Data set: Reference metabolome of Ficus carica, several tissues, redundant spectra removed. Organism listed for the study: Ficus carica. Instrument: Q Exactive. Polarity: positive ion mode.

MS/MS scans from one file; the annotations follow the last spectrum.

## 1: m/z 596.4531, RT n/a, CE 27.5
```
55.0551=182 C4H7+
67.0551=719 C5H7+
69.0706=141 C5H9+
71.0499=145 C4H7O+
79.0550=404 C6H7+
81.0707=999 C6H9+
83.0862=84 C6H11+
91.0549=275 C7H7+
93.0705=406 C7H9+
95.0860=240 C7H11+
105.0701=141 C8H9+
107.0861=225 C8H11+
119.0861=141 C9H11+
121.1014=206 C9H13+
123.1169=84 C9H15+
131.0860=109 C10H11+
133.1012=109 C10H13+
301.2000=97
311.2963=89
335.2574=198
503.3734=970 C31H51O5+ (C3H11NO2 lost)
561.4174=445 C34H57O6+ (H2O + NH3 lost)
```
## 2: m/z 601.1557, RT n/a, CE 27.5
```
219.0654=73 C12H11O4+
353.1022=999 C20H17O6+
```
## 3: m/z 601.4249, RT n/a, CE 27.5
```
67.0551=227 C5H7+
79.0549=215 C6H7+
81.0706=308 C6H9+
91.0549=341 C7H7+
93.0705=535 C7H9+
95.0861=400 C7H11+
105.0704=589 C8H9+
107.0861=314 C8H11+
119.0859=696 C9H11+
121.1014=305 C9H13+
123.0808=242 C8H11O+
131.0859=319 C10H11+
133.1013=285 C10H13+
143.0858=271 C11H11+
145.1014=433 C11H13+
147.0805=271 C10H11O+
157.1014=284 C12H13+
159.1172=288 C12H15+
165.0912=498 C10H13O2+
221.1537=999 C14H21O2+
222.1571=213
601.4217=445 precursor
```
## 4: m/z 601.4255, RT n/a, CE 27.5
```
55.0552=430 C4H7+
67.0551=328 C5H7+
79.0552=317 C6H7+
81.0706=495 C6H9+
83.0862=353 C6H11+
91.0548=495 C7H7+
93.0705=754 C7H9+
95.0861=410 C7H11+
105.0704=999 C8H9+
107.0860=695 C8H11+
109.1016=332 C8H13+
119.0859=826 C9H11+
121.1015=761 C9H13+
131.0859=369 C10H11+
133.1014=624 C10H13+
143.0854=361 C11H11+
145.1013=684 C11H13+
157.1014=487 C12H13+
159.1171=323 C12H15+
167.1070=482 C10H15O2+
171.1169=380 C13H15+
601.4268=487 precursor
```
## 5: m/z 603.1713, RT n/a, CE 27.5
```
70.0659=46
267.0653=43 C16H11O4+
283.0600=171 C16H11O5+
295.0609=147 C17H11O5+
319.0969=60 C20H15O4+
337.1070=999 C20H17O5+
355.1177=103 C20H19O6+
585.2344=44
```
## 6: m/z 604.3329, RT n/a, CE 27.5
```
67.0551=116 C5H7+
69.0707=289 C5H9+
81.0706=530 C6H9+
91.0549=86 C7H7+
93.0705=238 C7H9+
95.0861=320 C7H11+
105.0703=283 C8H9+
107.0860=277 C8H11+
109.1017=286 C8H13+
119.0862=212 C9H11+
121.1017=265 C9H13+
123.1172=151 C9H15+
133.1014=231 C10H13+
135.1172=168 C10H15+
145.1013=101 C11H13+
147.1167=195 C11H15+
159.1172=107 C12H15+
161.0963=142 C11H13O+
175.1485=120 C13H19+
285.2210=134 C20H29O+
303.2321=999 C20H31O2+
321.2430=128 C20H33O3+
```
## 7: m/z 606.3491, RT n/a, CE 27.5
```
55.0551=343 C4H7+
67.0551=359 C5H7+
69.0707=366 C5H9+
81.0706=999 C6H9+
91.0548=281 C7H7+
93.0705=998 C7H9+
95.0861=584 C7H11+
105.0704=515 C8H9+
107.0860=619 C8H11+
109.1017=539 C8H13+
119.0857=429 C9H11+
121.1015=663 C9H13+
123.1170=319 C9H15+
125.0963=307 C8H13O+
133.1013=364 C10H13+
143.1067=308 C8H15O2+
145.1012=360 C11H13+
147.1170=307 C11H15+
159.1173=265 C12H15+
201.1640=302 C15H21+
287.2374=254 C20H31O+
305.2467=354
```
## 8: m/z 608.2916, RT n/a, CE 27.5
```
69.0344=429 C4H5O+
70.0660=410
73.0294=328 C3H5O2+
81.0342=262 C5H5O+
85.0291=773 C4H5O2+
95.0860=258 C7H11+
97.0291=316 C5H5O2+
105.0704=337 C8H9+
107.0860=470 C8H11+
119.0859=560 C9H11+
121.1014=497 C9H13+
127.0391=283 C6H7O3+
133.1014=669 C10H13+
145.1014=306 C11H13+
147.1169=608 C11H15+
159.1173=279 C12H15+
173.1326=441 C13H17+
175.1484=708 C13H19+
187.1485=368 C14H19+
271.1694=745 C18H23O2+
289.1798=999 C18H25O3+
307.1903=883 C18H27O4+
```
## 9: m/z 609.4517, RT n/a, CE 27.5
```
55.0552=150 C4H7+
67.0551=218 C5H7+
69.0707=121 C5H9+
79.0550=181 C6H7+
81.0706=267 C6H9+
91.0547=143 C7H7+
93.0705=178 C7H9+
95.0861=192 C7H11+
105.0704=139 C8H9+
119.0860=149 C9H11+
131.0858=136 C10H11+
143.0857=152 C11H11+
145.1013=142 C11H13+
155.0858=135 C12H11+
157.1013=169 C12H13+
169.1016=177 C13H13+
171.1174=128 C13H15+
183.1169=133 C14H15+
197.1329=122 C15H17+
517.4037=135 C36H53O2+ (C3H8O3 lost)
591.4407=187 C39H59O4+ (H2O lost)
609.4516=999 precursor
```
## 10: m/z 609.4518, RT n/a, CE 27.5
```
55.0552=142 C4H7+
67.0551=261 C5H7+
69.0707=128 C5H9+
79.0550=186 C6H7+
81.0706=241 C6H9+
91.0549=127 C7H7+
93.0705=188 C7H9+
95.0862=213 C7H11+
105.0704=171 C8H9+
107.0860=123 C8H11+
119.0859=154 C9H11+
143.0858=122 C11H11+
145.1013=147 C11H13+
155.0857=129 C12H11+
157.1014=143 C12H13+
169.1013=140 C13H13+
171.1170=122 C13H15+
183.1170=150 C14H15+
197.1327=127 C15H17+
517.4056=127 C36H53O2+ (C3H8O3 lost)
591.4404=135 C39H59O4+ (H2O lost)
609.4518=999 precursor
```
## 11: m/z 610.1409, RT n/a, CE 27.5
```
71.0136=40 C3H3O2+
89.0240=41 C3H5O3+
89.0392=56 C7H5+
117.0338=81 C8H5O+
135.0442=159 C8H7O2+
145.0285=115 C9H5O2+
163.0391=999 C9H7O3+
245.0810=40 C14H13O4+
251.0703=48 C16H11O3+
279.0651=56 C17H11O4+
297.0759=137 C17H13O5+
325.0706=89 C18H13O6+
```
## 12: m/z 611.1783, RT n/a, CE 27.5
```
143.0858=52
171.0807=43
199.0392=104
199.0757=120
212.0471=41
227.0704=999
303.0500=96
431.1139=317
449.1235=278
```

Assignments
1 (596.4531): Ion C34H62NO7+, likely [M+NH4]+ of C34H58O7; structure open. Confidence 0.91.
2 (601.1557): Ion C29H29O14+, likely [M+H]+ of C29H28O14; structure open. Confidence 0.96.
3 (601.4249): The ion is C40H57O4+.
4 (601.4255): The ion is C40H57O4+. Class: Prenol lipids.
5 (603.1713): Ion C29H31O14+, likely [M+H]+ of C29H30O14; structure open.
6 (604.3329): Ion C29H50NO12+, likely [M+NH4]+ of C29H46O12; structure open. Confidence 0.96.
7 (606.3491): The ion is C29H52NO12+.
8 (608.2916): The ion is C27H46NO14+. Confidence 0.93.
9 (609.4517): The ion is C39H61O5+.
10 (609.4518): The ion is C39H61O5+.
11 (610.1409): Formula only (level 4): ion C26H28NO16+; adduct uncertain.
12 (611.1783): No confident match or formula.
